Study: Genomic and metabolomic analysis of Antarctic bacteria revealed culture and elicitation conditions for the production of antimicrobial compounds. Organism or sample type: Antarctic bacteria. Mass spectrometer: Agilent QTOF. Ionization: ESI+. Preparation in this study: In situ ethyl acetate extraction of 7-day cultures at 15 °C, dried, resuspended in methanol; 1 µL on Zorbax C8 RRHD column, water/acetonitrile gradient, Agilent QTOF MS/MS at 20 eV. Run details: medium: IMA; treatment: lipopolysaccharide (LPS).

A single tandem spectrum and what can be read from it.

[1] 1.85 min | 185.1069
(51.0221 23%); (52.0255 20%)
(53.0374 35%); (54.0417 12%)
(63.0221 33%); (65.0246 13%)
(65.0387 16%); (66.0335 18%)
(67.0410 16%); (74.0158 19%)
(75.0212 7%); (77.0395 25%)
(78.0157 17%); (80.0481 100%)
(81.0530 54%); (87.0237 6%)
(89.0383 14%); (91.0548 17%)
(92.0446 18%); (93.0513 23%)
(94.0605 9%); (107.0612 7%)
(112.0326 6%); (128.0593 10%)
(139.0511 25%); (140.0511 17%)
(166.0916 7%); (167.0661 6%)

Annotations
1 (185.1069): Ion C12H13N2+, likely [M+H]+ of C12H12N2; structure open. Confidence 0.95.
Annotated peaks: m/z 107.0612 C6H7N2+ loss of C6H6 | m/z 91.0548 C7H7+ loss of C5H6N2 | m/z 89.0383 C7H5+ loss of C5H8N2 | m/z 80.0481 C5H6N+ loss of C7H7N | m/z 77.0395 C6H5+ loss of C6H8N2 | m/z 66.0335 C4H4N+ loss of C8H9N | m/z 65.0387 C5H5+ loss of C7H8N2 | m/z 63.0221 C5H3+ loss of C7H10N2 | m/z 53.0374 C4H5+ loss of C8H8N2 | m/z 51.0221 C4H3+ loss of C8H10N2
